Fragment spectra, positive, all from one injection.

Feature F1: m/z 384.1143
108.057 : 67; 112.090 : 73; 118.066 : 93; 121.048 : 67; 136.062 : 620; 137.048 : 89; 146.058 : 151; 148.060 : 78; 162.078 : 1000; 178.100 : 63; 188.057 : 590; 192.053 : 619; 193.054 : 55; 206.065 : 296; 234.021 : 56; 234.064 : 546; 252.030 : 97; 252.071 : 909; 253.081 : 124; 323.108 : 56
[M+H]+ of S-N6-succinyladenosine (C14H17N5O8); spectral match. O=C(O)CC(Nc1ncnc2c1ncn2C1OC(CO)C(O)C1O)C(=O)O. (Purine nucleosides). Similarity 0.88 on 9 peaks. RT 2.4 min.

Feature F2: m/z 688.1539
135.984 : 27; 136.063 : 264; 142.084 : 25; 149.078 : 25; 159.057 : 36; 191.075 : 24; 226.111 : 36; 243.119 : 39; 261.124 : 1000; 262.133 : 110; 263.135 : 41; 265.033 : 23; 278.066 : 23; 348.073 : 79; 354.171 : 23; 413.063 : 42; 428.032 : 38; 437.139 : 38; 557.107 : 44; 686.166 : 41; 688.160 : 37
[M+H]+ of C21H35N7O13P2S: 3'-Dephosphocoenzyme A, CC(C)(COP(=O)(O)OP(=O)(O)OCC1OC(n2cnc3c(N)ncnc32)C(O)C1O)C(O)C(=O)NCCC(=O)NCCS. Class: Purine nucleotides. RT 2.4 min.
Ranked candidates for C21H35N7O13P2S [M+H]+: 3'-Dephosphocoenzyme A, CC(C)(COP(=O)(O)OP(=O)(O)OCC1OC(n2cnc3c(N)ncnc32)C(O)C1O)C(O)C(=O)NCCC(=O)NCCS 0.95; not listed 0.05

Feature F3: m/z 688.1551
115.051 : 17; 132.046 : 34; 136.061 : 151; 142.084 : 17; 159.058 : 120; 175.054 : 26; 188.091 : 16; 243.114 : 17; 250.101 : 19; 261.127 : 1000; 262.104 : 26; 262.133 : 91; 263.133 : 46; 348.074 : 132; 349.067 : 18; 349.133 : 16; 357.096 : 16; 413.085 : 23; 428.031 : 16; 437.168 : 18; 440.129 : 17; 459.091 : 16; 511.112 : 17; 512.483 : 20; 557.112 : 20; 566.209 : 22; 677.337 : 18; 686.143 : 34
[M+H]+ of C21H35N7O13P2S: 3'-Dephosphocoenzyme A, CC(C)(COP(=O)(O)OP(=O)(O)OCC1OC(n2cnc3c(N)ncnc32)C(O)C1O)C(O)C(=O)NCCC(=O)NCCS. Class: Purine nucleotides. RT 2.4 min.
Ranked candidates for C21H35N7O13P2S [M+H]+: 3'-Dephosphocoenzyme A, CC(C)(COP(=O)(O)OP(=O)(O)OCC1OC(n2cnc3c(N)ncnc32)C(O)C1O)C(O)C(=O)NCCC(=O)NCCS 0.96; not listed 0.04

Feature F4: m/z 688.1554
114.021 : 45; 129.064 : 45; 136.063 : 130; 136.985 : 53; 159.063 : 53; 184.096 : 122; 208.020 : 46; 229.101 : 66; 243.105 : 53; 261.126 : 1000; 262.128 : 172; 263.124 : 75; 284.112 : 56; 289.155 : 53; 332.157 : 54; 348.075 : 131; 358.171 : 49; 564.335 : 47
[M+H]+ of C21H35N7O13P2S: 3'-Dephosphocoenzyme A, CC(C)(COP(=O)(O)OP(=O)(O)OCC1OC(n2cnc3c(N)ncnc32)C(O)C1O)C(O)C(=O)NCCC(=O)NCCS. Class: Purine nucleotides. RT 2.5 min.
Ranked candidates for C21H35N7O13P2S [M+H]+: 3'-Dephosphocoenzyme A, CC(C)(COP(=O)(O)OP(=O)(O)OCC1OC(n2cnc3c(N)ncnc32)C(O)C1O)C(O)C(=O)NCCC(=O)NCCS 0.96; not listed 0.04

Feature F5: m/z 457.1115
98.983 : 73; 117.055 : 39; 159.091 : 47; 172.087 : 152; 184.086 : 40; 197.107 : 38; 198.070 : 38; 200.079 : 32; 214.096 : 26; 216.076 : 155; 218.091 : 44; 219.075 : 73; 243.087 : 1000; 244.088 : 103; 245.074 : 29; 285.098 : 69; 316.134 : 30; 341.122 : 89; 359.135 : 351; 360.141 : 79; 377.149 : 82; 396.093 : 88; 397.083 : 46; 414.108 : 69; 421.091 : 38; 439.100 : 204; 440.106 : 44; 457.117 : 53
Tentative: flavin mononucleotide (C17H21N4O9P, [M+H]+), Cc1cc2nc3c(O)nc(=O)nc-3n(CC(O)C(O)C(O)COP(=O)(O)O)c2cc1C, or a close isomer. Belongs to Flavin nucleotides. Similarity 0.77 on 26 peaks. RT 3.0 min.

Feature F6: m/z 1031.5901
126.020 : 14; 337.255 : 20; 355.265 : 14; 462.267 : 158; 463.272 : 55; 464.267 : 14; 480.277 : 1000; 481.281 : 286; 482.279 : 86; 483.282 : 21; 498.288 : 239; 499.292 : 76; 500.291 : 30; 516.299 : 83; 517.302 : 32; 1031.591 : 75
Ion formula C52H91N2O14S2+; adduct and structure open. Class: Steroids and steroid derivatives. RT 4.3 min.

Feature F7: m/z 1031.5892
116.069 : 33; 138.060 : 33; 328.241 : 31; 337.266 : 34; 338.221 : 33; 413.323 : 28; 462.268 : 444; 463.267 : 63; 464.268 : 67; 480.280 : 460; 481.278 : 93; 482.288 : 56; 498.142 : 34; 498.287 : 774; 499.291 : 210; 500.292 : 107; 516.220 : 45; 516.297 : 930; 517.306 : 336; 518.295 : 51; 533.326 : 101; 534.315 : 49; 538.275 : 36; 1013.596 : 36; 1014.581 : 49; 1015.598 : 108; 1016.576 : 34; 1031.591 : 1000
Ion formula C52H91N2O14S2+; adduct and structure open. Class: Steroids and steroid derivatives. RT 4.7 min.

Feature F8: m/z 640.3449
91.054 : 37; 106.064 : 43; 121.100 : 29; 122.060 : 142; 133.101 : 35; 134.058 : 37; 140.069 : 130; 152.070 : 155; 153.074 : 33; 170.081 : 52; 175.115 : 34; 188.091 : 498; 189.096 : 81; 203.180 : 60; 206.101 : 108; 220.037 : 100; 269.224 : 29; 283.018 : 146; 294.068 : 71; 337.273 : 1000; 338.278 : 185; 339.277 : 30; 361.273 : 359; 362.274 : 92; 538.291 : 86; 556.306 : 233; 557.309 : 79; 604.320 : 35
Ion C29H55NO12P+, likely [M+H]+ of C29H54NO12P; structure open. Class: Glycerophospholipids. RT 6.2 min.
Ranked candidates for C29H54NO12P [M+H]+: CCCCCC=CCC=CCCCCCCCC(=O)OCC(O)COP(=O)(O)OCCNCC1(O)OCC(O)C(O)C1O 0.44; CCCCCC=CCC=CCCCCCCCC(=O)OC(CO)COP(=O)(O)OCCNCC1(O)OCC(O)C(O)C1O 0.27; Hexosyl LPE 18:2, CCCCCC=CCC=CCCCCCCCC(=O)OC(CO)COP(=O)(O)OCCNC1OC(CO)C(O)C(O)C1O 0.06; not listed 0.23

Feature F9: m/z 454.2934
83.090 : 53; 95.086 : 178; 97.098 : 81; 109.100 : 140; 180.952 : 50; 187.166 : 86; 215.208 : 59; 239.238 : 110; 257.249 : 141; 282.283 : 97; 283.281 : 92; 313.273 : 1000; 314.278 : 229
lysophosphatidylethanolamine; LPE 16:0; C21H44NO7P; [M+H]+. RT 6.5 min.

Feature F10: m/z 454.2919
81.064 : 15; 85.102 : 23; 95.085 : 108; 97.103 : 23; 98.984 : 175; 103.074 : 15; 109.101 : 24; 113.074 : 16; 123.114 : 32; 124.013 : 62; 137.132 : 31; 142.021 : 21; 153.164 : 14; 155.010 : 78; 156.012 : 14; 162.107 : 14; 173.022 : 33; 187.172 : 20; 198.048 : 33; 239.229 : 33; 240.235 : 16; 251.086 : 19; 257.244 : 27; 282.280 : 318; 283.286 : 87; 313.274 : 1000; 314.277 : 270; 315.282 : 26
Fragments are those of a lysophosphatidylethanolamine. Mass fits LPE 16:0, C21H44NO7P, as [M+H]+. RT 6.6 min.

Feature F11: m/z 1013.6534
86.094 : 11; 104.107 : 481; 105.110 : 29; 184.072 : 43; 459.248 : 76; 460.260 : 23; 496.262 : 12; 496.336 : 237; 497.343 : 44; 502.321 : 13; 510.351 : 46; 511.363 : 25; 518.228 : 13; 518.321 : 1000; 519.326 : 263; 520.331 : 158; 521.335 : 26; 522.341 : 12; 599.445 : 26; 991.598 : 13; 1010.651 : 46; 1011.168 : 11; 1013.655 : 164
Ion formula C48H100N2NaO14P2+; adduct and structure open. Class: Glycerophospholipids. RT 6.7 min.

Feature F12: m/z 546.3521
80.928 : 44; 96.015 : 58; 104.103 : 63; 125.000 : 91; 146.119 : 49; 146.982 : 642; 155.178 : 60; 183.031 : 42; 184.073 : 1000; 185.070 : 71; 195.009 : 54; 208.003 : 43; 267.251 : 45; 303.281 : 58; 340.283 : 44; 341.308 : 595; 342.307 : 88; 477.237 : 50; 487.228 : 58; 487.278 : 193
Ion formula C26H54NNaO7P+; adduct and structure open. Class: Glycerophospholipids. RT 7.3 min.

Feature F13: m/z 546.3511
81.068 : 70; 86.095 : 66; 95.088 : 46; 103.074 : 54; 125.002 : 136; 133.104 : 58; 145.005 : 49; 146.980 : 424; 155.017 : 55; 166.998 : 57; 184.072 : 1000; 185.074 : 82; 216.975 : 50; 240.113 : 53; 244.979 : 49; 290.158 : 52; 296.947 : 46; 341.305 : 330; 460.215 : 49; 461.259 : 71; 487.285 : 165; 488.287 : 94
Ion formula C26H54NNaO7P+; adduct and structure open. Class: Glycerophospholipids. RT 7.3 min.

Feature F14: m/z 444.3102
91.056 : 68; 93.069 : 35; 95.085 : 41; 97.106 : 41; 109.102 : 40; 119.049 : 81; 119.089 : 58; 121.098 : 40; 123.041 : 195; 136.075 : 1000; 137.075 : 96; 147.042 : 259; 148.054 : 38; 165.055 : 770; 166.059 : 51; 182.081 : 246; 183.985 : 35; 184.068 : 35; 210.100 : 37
Lipid FA 18:2 amide of tyrosine (C27H41NO4, [M+H]+), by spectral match. (N-acyl amide). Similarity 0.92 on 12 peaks. RT 7.5 min.

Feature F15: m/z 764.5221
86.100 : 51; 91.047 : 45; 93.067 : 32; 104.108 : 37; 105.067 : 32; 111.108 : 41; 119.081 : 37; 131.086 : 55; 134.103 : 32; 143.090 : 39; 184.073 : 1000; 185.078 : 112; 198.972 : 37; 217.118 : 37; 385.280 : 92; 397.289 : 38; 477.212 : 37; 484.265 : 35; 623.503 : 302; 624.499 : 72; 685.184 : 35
Ion formula C43H75NO8P+; adduct and structure open. Class: Glycerophospholipids. RT 8.0 min.

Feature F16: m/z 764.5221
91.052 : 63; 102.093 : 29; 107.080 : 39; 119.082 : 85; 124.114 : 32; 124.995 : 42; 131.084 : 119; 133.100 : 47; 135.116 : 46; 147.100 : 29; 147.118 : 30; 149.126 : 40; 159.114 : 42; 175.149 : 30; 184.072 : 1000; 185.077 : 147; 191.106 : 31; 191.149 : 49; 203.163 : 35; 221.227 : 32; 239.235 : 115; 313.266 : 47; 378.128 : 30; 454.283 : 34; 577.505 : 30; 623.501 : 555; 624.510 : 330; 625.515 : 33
Ion formula C43H75NO8P+; adduct and structure open. Class: Glycerophospholipids. RT 8.1 min.

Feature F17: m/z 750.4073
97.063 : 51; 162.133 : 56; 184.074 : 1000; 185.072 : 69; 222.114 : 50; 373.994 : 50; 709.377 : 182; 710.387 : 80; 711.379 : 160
C42H53FN9OS+ fits the precursor and fragments; [M+H]+ of C42H52FN9OS. Structure not assigned. RT 10.4 min.

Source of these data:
Organism or sample type: Mus musculus
MS platform: maXis
Study design: Mouse liver extracts from antibiotic-treated mice that were gavaged with bile acids (glycocholic, taurocholic and amino acid-conjugated cholic acids). The study looks at bile acid conjugates in the liver.
This injection: material: liver; treatment: antibiotics and bile acid gavage
Title: Antibiotic Mice Liver data
Keywords: Antibiotics, Gavage, Bile acids
MassIVE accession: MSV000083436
